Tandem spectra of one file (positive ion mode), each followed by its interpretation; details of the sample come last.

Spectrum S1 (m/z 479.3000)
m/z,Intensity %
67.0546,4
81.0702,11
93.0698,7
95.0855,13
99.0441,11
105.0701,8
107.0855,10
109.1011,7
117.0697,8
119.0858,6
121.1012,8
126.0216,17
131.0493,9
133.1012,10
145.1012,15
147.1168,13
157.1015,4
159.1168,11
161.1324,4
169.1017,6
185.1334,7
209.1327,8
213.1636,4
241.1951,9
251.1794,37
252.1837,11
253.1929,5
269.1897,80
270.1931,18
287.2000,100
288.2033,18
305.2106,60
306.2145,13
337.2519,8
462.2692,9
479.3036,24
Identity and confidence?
C27H43O7+; most likely C27H42O7 as [M+H]+. No structure assigned. Estimated probability 0.98. Observed at 4.1 min.
Peak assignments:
479.3036 precursor
337.2519 C24H33O+ loss of C3H10O6
305.2106 C19H29O3+ loss of C8H14O4
287.2000 C19H27O2+ loss of C8H16O5
269.1897 C19H25O+
251.1794 C19H23+
241.1951 C18H25+
209.1327 C16H17+
185.1334 C14H17+
169.1017 C13H13+
159.1168 C12H15+
147.1168 C11H15+
145.1012 C11H13+
133.1012 C10H13+
131.0493 C9H7O+
121.1012 C9H13+
119.0858 C9H11+
117.0697 C9H9+
109.1011 C8H13+
107.0855 C8H11+
105.0701 C8H9+
99.0441 C5H7O2+
95.0855 C7H11+
93.0698 C7H9+
81.0702 C6H9+

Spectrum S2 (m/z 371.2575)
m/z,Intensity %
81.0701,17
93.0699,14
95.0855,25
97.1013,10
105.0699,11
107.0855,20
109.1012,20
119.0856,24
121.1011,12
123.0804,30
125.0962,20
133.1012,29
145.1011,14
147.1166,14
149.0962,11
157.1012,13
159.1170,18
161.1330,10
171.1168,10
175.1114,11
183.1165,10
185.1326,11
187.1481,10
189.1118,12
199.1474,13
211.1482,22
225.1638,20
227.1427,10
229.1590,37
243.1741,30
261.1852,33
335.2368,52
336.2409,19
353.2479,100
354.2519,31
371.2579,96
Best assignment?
The ion is C24H35O3+. Possibly formed in the source. Estimated probability 1.00. Observed at 4.0 min.
Peak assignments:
371.2579 precursor
353.2479 C24H33O2+ loss of H2O
335.2368 C24H31O+ loss of 2 H2O
261.1852 C17H25O2+ loss of C7H10O
243.1741 C17H23O+ loss of C7H12O2
229.1590 C16H21O+ loss of C8H14O2
227.1427 C16H19O+ loss of C8H16O2
225.1638 C17H21+ loss of C7H14O3
211.1482 C16H19+ loss of C8H16O3
199.1474 C15H19+ loss of C9H16O3
187.1481 C14H19+ loss of C10H16O3
185.1326 C14H17+ loss of C10H18O3
183.1165 C14H15+ loss of C10H20O3
175.1114 C12H15O+ loss of C12H20O2
171.1168 C13H15+
161.1330 C12H17+
159.1170 C12H15+
157.1012 C12H13+
149.0962 C10H13O+
147.1166 C11H15+
145.1011 C11H13+
133.1012 C10H13+
125.0962 C8H13O+
123.0804 C8H11O+
121.1011 C9H13+
119.0856 C9H11+
109.1012 C8H13+
107.0855 C8H11+
105.0699 C8H9+
97.1013 C7H13+
95.0855 C7H11+
93.0699 C7H9+
81.0701 C6H9+

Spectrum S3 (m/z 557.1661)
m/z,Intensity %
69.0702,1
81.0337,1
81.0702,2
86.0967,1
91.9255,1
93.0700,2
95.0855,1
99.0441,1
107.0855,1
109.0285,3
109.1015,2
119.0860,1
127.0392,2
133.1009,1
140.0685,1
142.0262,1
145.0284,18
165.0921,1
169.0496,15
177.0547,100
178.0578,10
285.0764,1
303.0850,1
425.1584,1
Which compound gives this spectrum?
The ion is C28H29O12+. Likely class: Cinnamic acids and derivatives. Estimated probability 0.91. Observed at 4.2 min.
Peak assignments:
177.0547 C10H9O3+
169.0496 C8H9O4+
145.0284 C9H5O2+

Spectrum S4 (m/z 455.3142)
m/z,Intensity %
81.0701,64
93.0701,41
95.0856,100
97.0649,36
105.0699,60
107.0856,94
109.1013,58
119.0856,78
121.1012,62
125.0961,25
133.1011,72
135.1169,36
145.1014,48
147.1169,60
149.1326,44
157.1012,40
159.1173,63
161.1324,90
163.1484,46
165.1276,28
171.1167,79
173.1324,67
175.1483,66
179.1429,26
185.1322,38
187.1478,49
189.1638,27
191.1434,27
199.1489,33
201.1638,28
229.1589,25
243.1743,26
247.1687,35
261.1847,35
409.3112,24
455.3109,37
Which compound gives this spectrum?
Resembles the [M+H-H2O]+ spectrum of Asiatic Acid (CC1CCC2(C(=O)O)CCC3(C)C(=CCC4C5(C)CC(O)C(O)C(C)(CO)C5CCC43C)C2C1C, m/z 471.3469); the precursor differs by -CH4. (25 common, 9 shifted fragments) Ion formula C29H43O4+. The link is tentative. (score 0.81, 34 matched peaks). Observed at 4.2 min.
Peak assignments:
455.3109 precursor
409.3112 C28H41O2+ loss of CH2O2
261.1847 C17H25O2+ loss of C12H18O2
247.1687 C16H23O2+
201.1638 C15H21+
199.1489 C15H19+
191.1434 C13H19O+
189.1638 C14H21+
187.1478 C14H19+
185.1322 C14H17+
175.1483 C13H19+
173.1324 C13H17+
171.1167 C13H15+
163.1484 C12H19+
161.1324 C12H17+
159.1173 C12H15+
157.1012 C12H13+
149.1326 C11H17+
147.1169 C11H15+
145.1014 C11H13+
135.1169 C10H15+
133.1011 C10H13+
125.0961 C8H13O+
121.1012 C9H13+
119.0856 C9H11+
109.1013 C8H13+
107.0856 C8H11+
105.0699 C8H9+
95.0856 C7H11+
93.0701 C7H9+
81.0701 C6H9+

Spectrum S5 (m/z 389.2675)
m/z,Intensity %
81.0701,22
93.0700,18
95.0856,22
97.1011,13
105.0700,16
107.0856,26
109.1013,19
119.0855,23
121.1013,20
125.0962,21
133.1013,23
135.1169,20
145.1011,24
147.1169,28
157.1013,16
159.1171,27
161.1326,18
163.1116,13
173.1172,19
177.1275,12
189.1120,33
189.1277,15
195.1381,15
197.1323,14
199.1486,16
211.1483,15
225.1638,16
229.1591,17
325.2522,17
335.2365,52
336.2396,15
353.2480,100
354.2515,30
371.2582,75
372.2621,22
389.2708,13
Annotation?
The ion is C24H37O4+. Likely class: Steroids and steroid derivatives. Estimated probability 1.00. Observed at 4.0 min.
Peak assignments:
389.2708 precursor
371.2582 C24H35O3+ loss of H2O
353.2480 C24H33O2+ loss of 2 H2O
335.2365 C24H31O+ loss of 3 H2O
325.2522 C23H33O+ loss of CH2O2 + H2O
229.1591 C16H21O+ loss of C8H16O3
225.1638 C17H21+ loss of C7H16O4
211.1483 C16H19+ loss of C8H18O4
199.1486 C15H19+ loss of C9H18O4
197.1323 C15H17+ loss of C9H20O4
195.1381 C12H19O2+ loss of C12H18O2
189.1277 C13H17O+
189.1120 C9H17O4+
177.1275 C12H17O+
173.1172 C9H17O3+
163.1116 C11H15O+
161.1326 C12H17+
159.1171 C12H15+
157.1013 C12H13+
147.1169 C11H15+
145.1011 C11H13+
135.1169 C10H15+
133.1013 C10H13+
125.0962 C8H13O+
121.1013 C9H13+
119.0855 C9H11+
109.1013 C8H13+
107.0856 C8H11+
105.0700 C8H9+
97.1011 C7H13+
95.0856 C7H11+
93.0700 C7H9+
81.0701 C6H9+

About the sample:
Organism or sample type: Mus musculus
Acquired on: Q Exactive
Preparation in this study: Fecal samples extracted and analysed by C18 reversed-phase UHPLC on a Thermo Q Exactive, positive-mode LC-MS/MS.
Time: day 4 of sleep disruption
Latitude and longitude as deposited: 42.06 N, 87.67 W
Treatment: control (no sleep disruption)
Strain: C57BL/6N
Method: C18 RP UHPLC, Q Exactive, positive mode
Material: feces
Medium: regular chow diet
Title: ONR MouseStudy
